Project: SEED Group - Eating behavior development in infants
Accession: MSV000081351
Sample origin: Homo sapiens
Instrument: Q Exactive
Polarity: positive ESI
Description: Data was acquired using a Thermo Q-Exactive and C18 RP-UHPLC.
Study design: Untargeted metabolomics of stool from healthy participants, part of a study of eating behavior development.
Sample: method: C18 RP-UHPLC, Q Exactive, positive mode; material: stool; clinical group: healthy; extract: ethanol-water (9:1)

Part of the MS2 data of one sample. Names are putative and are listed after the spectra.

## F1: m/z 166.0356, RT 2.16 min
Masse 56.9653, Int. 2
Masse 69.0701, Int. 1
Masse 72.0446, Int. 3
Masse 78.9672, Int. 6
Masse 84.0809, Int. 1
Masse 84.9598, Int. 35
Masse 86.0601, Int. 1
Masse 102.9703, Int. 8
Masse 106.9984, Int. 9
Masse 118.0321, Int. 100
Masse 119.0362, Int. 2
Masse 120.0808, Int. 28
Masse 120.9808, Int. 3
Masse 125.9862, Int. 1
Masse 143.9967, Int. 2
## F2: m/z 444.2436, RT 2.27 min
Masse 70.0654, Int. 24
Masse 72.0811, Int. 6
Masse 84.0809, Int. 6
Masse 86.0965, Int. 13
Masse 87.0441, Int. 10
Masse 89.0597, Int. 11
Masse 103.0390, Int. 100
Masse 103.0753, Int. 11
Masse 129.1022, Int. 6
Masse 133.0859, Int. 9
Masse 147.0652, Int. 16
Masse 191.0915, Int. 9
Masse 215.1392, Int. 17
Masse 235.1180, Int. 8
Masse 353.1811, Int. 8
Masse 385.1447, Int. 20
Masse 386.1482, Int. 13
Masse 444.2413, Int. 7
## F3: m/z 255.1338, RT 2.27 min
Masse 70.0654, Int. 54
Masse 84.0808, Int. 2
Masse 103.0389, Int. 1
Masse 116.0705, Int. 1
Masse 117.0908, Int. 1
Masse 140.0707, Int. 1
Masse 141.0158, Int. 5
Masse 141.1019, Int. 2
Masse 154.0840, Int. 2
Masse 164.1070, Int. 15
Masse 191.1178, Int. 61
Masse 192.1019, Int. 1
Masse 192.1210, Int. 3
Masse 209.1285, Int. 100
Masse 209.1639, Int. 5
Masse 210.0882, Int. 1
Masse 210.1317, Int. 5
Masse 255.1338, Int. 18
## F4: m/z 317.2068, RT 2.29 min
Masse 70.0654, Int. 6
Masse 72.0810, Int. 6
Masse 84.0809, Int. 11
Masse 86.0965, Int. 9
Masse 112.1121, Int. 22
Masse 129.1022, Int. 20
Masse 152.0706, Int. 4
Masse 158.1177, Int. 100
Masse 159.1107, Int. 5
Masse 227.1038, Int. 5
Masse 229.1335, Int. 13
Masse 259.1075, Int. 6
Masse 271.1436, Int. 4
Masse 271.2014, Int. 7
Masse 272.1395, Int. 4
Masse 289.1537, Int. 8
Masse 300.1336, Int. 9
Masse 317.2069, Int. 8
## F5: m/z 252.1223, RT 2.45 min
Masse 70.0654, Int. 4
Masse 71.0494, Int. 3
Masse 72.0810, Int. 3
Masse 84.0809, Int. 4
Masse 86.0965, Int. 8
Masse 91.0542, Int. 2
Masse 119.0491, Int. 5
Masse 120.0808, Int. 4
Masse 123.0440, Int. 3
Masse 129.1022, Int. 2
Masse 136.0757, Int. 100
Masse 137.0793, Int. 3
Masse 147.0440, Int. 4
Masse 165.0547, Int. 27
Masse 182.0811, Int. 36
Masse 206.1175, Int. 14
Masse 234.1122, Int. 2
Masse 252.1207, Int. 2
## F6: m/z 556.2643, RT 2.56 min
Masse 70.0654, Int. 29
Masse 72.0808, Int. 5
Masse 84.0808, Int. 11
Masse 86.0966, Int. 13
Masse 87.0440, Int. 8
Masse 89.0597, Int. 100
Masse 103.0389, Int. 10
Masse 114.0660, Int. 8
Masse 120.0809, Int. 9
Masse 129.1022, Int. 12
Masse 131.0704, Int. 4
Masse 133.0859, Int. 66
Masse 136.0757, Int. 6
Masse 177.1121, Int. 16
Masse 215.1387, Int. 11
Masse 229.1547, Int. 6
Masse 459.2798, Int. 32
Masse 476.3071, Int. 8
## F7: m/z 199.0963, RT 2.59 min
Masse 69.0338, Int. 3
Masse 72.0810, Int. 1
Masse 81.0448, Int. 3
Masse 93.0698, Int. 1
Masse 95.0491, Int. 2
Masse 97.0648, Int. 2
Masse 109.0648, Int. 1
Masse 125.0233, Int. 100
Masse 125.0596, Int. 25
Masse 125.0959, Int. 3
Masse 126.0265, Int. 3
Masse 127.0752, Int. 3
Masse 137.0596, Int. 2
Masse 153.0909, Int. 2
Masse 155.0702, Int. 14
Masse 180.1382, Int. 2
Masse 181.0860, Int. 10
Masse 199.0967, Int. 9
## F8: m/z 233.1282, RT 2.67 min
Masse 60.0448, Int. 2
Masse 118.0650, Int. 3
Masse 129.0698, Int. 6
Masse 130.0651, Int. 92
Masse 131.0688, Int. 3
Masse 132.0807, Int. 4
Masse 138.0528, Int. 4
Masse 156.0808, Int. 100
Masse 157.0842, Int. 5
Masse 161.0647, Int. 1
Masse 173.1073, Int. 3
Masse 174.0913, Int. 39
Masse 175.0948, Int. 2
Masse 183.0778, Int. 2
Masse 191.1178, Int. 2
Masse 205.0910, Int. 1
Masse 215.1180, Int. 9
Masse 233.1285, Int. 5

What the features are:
F1 (166.0356): Ion C5H12NOS2+, likely [M+H]+ of C5H11NOS2; structure open.
Chance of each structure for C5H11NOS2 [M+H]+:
  N-[2-(methyldisulfanyl)ethyl]acetamide, CSSCCNC(C)=O (0.48)
  not listed (0.52)
F2 (444.2436): Composition C18H38NO11+; not identified further. Likely class: Carboxylic acids and derivatives.
F3 (255.1338): Ion C12H19N2O4+, likely [M+H]+ of C12H18N2O4; structure open. Likely class: Carboxylic acids and derivatives.
F4 (317.2068): Ion C15H29N2O5+, likely [M+H]+ of C15H28N2O5; structure open. Likely class: Carboxylic acids and derivatives.
F5 (252.1223): Neutral formula C13H17NO4 ([M+H]+); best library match Tyr-C4:0, SMILES CCCC(=O)NC(Cc1ccc(O)cc1)C(=O)O.
F6 (556.2643): Composition C20H46NO14S+; not identified further.
F7 (199.0963): Ion C10H15O4+, likely [M+H]+ of C10H14O4; structure open. Likely class: Pyrans. Confidence 0.99.
Chance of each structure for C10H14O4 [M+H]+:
  Germicidin M, Cc1c(O)cc(C(C)C(C)O)oc1=O (0.45)
  not listed (0.55)
F8 (233.1282): Composition C13H17N2O2+; not identified further. Likely class: Indoles and derivatives.
